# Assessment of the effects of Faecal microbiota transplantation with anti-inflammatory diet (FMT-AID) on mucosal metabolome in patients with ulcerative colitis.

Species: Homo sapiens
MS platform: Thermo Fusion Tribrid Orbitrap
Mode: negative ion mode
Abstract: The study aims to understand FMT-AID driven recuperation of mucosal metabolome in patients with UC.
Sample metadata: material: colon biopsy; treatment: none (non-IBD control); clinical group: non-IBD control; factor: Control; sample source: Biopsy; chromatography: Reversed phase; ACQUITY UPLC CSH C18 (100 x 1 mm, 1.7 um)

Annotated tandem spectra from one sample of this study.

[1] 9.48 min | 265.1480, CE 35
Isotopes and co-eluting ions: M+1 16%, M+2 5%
79.9570 (4), 96.9598 (100, HO4S-), 152.9837 (1), 265.1476 (43, precursor)
Interpretation: C12H25O4S-; most likely C12H26O4S as [M-H]-. No structure assigned. Class: Organic sulfuric acids and derivatives.
Candidates for C12H26O4S [M-H]-, with the chance of each: Dodecyl sulfate, CCCCCCCCCCCCOS(=O)(=O)O 30%; dodecan-5-yl hydrogen sulfate, CCCCCCCC(CCCC)OS(=O)(=O)O 6%; dodecan-6-yl hydrogen sulfate, CCCCCCC(CCCCC)OS(=O)(=O)O 5%; 2-methylundecyl hydrogen sulfate, CCCCCCCCCC(C)COS(=O)(=O)O 5%; 7-methylundecyl hydrogen sulfate, CCCCC(C)CCCCCCOS(=O)(=O)O 5%; other 49%

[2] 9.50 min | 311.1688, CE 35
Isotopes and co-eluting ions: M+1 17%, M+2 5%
79.9570 (1), 146.9608 (4), 170.0038 (1), 174.9558 (6), 183.0118 (55, C8H7O3S-), 184.0197 (9, C8H8O3S-•), 197.0274 (2, C9H9O3S-), 221.1542 (1), 236.1050 (2), 311.1683 (100, precursor)
Interpretation: C17H27O3S-; most likely C17H28O3S as [M-H]-. No structure assigned. Class: Benzene and substituted derivatives.
Candidates for C17H28O3S [M-H]-, with the chance of each: 4-undecan-3-ylbenzenesulfonic acid, CCCCCCCCC(CC)c1ccc(S(=O)(=O)O)cc1 13%; 4-undecan-6-ylbenzenesulfonic acid, CCCCCC(CCCCC)c1ccc(S(=O)(=O)O)cc1 11%; C11-LAS, CCCCCCC(CCCC)c1ccc(S(=O)(=O)O)cc1 7%; 4-undecan-2-ylbenzenesulfonic acid, CCCCCCCCCC(C)c1ccc(S(=O)(=O)O)cc1 7%; other 62%

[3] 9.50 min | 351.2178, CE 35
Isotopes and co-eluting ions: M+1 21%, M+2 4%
59.0136 (52, C2H3O2-), 87.0084 (17, C3H3O3-), 109.0655 (100, C7H9O-), 163.1125 (17, C11H15O-), 207.1021 (79, C12H15O3-), 217.1178 (15), 271.2066 (28, C19H27O- (CH4O4 lost)), 315.1966 (16, C20H27O3- (2 H2O lost)), 333.2063 (32, C20H29O4- (H2O lost)), 351.2176 (25, precursor)
Interpretation: Composition C20H31O5-; not identified further.
Candidates for C20H32O5 [M-H]-, with the chance of each: 13,14-dihydro-15-keto Prostaglandin D2, CCCCCC(=O)CCC1C(=O)CC(O)C1CC=CCCCC(=O)O 9%; CCCC=CC(O)CCC1C(O)CC(=O)C1CC=CCCCC(=O)O 4%; other 87%

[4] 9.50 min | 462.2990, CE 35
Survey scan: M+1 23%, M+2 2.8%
78.9587 (100, O3P-), 87.0084 (36, C3H3O3-), 122.0007 (2), 135.0448 (9, C8H7O2-), 140.0115 (29, C2H7NO4P-), 152.9958 (3), 196.0377 (35, C5H11NO5P-), 265.2533 (10, C18H33O-), 401.2475 (2), 462.2987 (54, precursor)
Interpretation: Composition C23H45NO6P-; not identified further. Class: Glycerophospholipids.

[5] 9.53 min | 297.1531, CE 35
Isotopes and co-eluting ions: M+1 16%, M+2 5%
79.9571 (2), 119.0499 (2), 121.0322 (3, C4H9O2S-), 183.0118 (56, C8H7O3S-), 184.0198 (8, C8H8O3S-•), 191.0565 (2), 207.0511 (5), 233.1032 (21), 251.1137 (30), 297.1527 (100, precursor)
Interpretation: C16H25O3S-; most likely C16H26O3S as [M-H]-. No structure assigned. Class: Benzene and substituted derivatives.
Candidates for C16H26O3S [M-H]-, with the chance of each: 4-decan-3-ylbenzenesulfonic acid, CCCCCCCC(CC)c1ccc(S(=O)(=O)O)cc1 7%; 4-decan-2-ylbenzenesulfonic acid, CCCCCCCCC(C)c1ccc(S(=O)(=O)O)cc1 6%; 4-decylbenzenesulfonic acid, CCCCCCCCCCc1ccc(S(=O)(=O)O)cc1 4%; other 83%

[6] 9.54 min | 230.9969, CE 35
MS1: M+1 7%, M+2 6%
59.0135 (5, C2H3O2-), 71.0136 (2), 79.9571 (6), 92.0264 (33, C6H4O-•), 96.9598 (4), 136.0161 (18, C7H4O3-•), 151.0397 (100, C8H7O3- (SO3 lost)), 184.9500 (2), 213.7964 (2), 230.9962 (7, precursor)
Interpretation: C8H7O6S-; most likely C8H8O6S as [M-H]-. No structure assigned.
Candidates for C8H8O6S [M-H]-, with the chance of each: methyl-4-hydroxybenzoate O-sulfate, COC(=O)c1ccc(OS(=O)(=O)O)cc1 49%; Vanillin-4-sulfate, COc1cc(C=O)ccc1OS(=O)(=O)O 4%; COC(=O)c1cccc(OS(=O)(=O)O)c1 (in silico) 3%; other 44%

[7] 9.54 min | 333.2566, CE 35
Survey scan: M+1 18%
62.9639 (7), 78.9588 (13, O3P-), 80.9744 (100, H2O3P-), 89.0731 (2), 96.9597 (4), 162.0685 (2), 265.1478 (3), 315.1574 (2), 328.8681 (2), 333.2561 (45, precursor)
Interpretation: C18H38O3P-; most likely C18H39O3P as [M-H]-. No structure assigned.
Candidates for C18H39O3P [M-H]-, with the chance of each: CCCCCCCCCCCCCCCCCCO[PH](=O)O 29%; octadecan-3-yl dihydrogen phosphite, CCCCCCCCCCCCCCCC(CC)OP(O)O 3%; CC(C)CCCCCCCCCCCCCCCOP(O)O (in silico) 3%; other 65%

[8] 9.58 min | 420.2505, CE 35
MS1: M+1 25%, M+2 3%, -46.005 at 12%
374.2446 (100, C21H32N3O3- (CH2O2 lost)), 375.2478 (2)
Interpretation: Composition C22H34N3O5-; not identified further. Class: Benzene and substituted derivatives.

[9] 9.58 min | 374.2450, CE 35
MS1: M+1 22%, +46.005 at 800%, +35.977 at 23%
61.9880 (1), 101.0605 (1, C5H9O2-), 232.1088 (5, C12H14N3O2-), 289.1797 (1, C18H25O3- (C3H7N3 lost)), 290.1873 (2, C16H24N3O2- (C5H8O lost)), 316.1662 (1, C17H22N3O3- (C4H10 lost)), 358.2129 (1, C20H28N3O3- (CH4 lost)), 374.2445 (100, precursor)
Interpretation: Composition C21H32N3O3-; not identified further. Class: Benzene and substituted derivatives.

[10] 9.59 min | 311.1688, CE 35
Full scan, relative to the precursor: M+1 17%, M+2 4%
79.9571 (1), 99.0083 (2), 146.9608 (3), 170.0041 (2), 174.9557 (4), 183.0117 (52, C8H7O3S-), 184.0197 (7, C8H8O3S-•), 197.0273 (3, C9H9O3S-), 267.1964 (3, C16H27O3- (CS lost)), 311.1682 (100, precursor)
Interpretation: C17H27O3S-; most likely C17H28O3S as [M-H]-. No structure assigned. Class: Benzene and substituted derivatives.
Candidates for C17H28O3S [M-H]-, with the chance of each: 4-undecan-3-ylbenzenesulfonic acid, CCCCCCCCC(CC)c1ccc(S(=O)(=O)O)cc1 13%; 4-undecan-6-ylbenzenesulfonic acid, CCCCCC(CCCCC)c1ccc(S(=O)(=O)O)cc1 11%; C11-LAS, CCCCCCC(CCCC)c1ccc(S(=O)(=O)O)cc1 7%; 4-undecan-2-ylbenzenesulfonic acid, CCCCCCCCCC(C)c1ccc(S(=O)(=O)O)cc1 7%; other 62%

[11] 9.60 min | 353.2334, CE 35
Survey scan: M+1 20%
57.0342 (10, C3H5O-), 59.0135 (27, C2H3O2-), 69.0343 (10, C4H5O-), 71.0135 (29, C3H3O2-), 85.0291 (25, C4H5O2-), 96.9598 (27), 139.1124 (11, C9H15O-), 167.1073 (37, C10H15O2-), 236.1049 (13, C13H16O4-•), 353.2335 (100, precursor)
Interpretation: C20H33O5-; most likely C20H34O5 as [M-H]-. No structure assigned.

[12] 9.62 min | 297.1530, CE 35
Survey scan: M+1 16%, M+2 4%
79.9570 (2), 119.0499 (1), 170.0038 (1), 183.0117 (59, C8H7O3S-), 184.0196 (9, C8H8O3S-•), 197.0273 (2), 198.0351 (1), 225.0582 (1), 251.1143 (1), 297.1525 (100, precursor)
Interpretation: Composition C16H25O3S-; not identified further. Class: Benzene and substituted derivatives.
